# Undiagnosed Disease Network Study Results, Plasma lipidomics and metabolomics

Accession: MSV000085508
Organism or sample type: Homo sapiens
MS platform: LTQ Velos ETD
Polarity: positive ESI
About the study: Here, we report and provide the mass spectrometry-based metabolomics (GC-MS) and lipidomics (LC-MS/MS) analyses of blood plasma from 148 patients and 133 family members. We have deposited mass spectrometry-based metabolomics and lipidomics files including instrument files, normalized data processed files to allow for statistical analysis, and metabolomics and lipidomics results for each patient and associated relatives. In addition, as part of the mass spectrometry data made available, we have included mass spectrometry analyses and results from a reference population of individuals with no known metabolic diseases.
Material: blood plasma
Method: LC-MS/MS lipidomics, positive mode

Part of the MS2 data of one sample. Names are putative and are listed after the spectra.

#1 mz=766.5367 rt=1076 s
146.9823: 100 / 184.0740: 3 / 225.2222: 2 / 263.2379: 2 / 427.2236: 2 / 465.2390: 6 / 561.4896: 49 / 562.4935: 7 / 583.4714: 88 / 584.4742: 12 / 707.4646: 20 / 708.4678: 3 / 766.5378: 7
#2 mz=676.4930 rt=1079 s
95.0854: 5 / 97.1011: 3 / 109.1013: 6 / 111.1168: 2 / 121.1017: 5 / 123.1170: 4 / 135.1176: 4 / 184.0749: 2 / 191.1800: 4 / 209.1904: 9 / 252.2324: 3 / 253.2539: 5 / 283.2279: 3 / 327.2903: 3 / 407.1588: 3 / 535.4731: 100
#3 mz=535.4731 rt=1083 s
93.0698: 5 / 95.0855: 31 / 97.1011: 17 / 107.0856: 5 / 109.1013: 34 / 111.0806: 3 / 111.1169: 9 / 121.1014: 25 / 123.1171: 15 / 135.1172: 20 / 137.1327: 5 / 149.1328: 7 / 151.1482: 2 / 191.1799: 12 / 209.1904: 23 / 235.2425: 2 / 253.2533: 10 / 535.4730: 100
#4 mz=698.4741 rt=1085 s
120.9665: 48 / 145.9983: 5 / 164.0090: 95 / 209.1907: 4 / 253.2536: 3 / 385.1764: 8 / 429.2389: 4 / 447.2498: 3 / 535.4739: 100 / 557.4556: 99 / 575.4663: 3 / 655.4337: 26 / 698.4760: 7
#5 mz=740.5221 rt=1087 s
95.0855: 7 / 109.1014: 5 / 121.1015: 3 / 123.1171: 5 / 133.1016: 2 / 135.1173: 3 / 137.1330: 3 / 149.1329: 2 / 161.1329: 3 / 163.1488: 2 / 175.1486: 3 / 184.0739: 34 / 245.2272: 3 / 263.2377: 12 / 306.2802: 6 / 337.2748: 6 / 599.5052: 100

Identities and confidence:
1 (766.5367): Likely formula C41H78NO8P ([M+Na]+, ion C41H78NNaO8P+). Likely class: Glycerophospholipids.
Fragment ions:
766.5378 = C41H78NNaO8P+ precursor
707.4646 = C38H69NaO8P+
561.4896 = C36H65O4+
465.2390 = C23H39NaO6P+
146.9823 = C2H5NaO4P+
2 (676.4930): Fragments are those of a phosphatidylethanolamine. Mass fits PE 31:1, C36H70NO8P, as [M+H]+.
Fragment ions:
535.4731 = C34H63O4+
253.2539 = C17H33O+
209.1904 = C14H25O+
191.1800 = C14H23+
135.1176 = C10H15+
121.1017 = C9H13+
109.1013 = C8H13+
95.0854 = C7H11+
3 (535.4731): Ion formula C34H63O4+; adduct and structure open. Likely class: Glycerolipids. Confidence 0.95.
Fragment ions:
535.4730 = C34H63O4+ precursor
253.2533 = C17H33O+
235.2425 = C17H31+
209.1904 = C14H25O+
191.1799 = C14H23+
151.1482 = C11H19+
149.1328 = C11H17+
137.1327 = C10H17+
135.1172 = C10H15+
123.1171 = C9H15+
121.1014 = C9H13+
111.1169 = C8H15+
111.0806 = C7H11O+
109.1013 = C8H13+
107.0856 = C8H11+
97.1011 = C7H13+
95.0855 = C7H11+
93.0698 = C7H9+
4 (698.4741): Likely formula C36H70NO8P ([M+Na]+, ion C36H70NNaO8P+). Likely class: Glycerophospholipids.
Fragment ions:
698.4760 = C36H70NNaO8P+ precursor
655.4337 = C34H65NaO8P+
557.4556 = C34H62NaO4+
535.4739 = C34H63O4+
429.2389 = C20H39NaO6P+
385.1764 = C17H31NaO6P+
164.0090 = C2H8NNaO4P+
145.9983 = C2H6NNaO3P+
5 (740.5221): Ion formula C41H75NO8P+; adduct and structure open. Likely class: Glycerophospholipids. Confidence 1.00.
Fragment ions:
599.5052 = C39H67O4+
337.2748 = C21H37O3+
306.2802 = C20H36NO+
263.2377 = C18H31O+
184.0739 = C5H15NO4P+
123.1171 = C9H15+
109.1014 = C8H13+
95.0855 = C7H11+
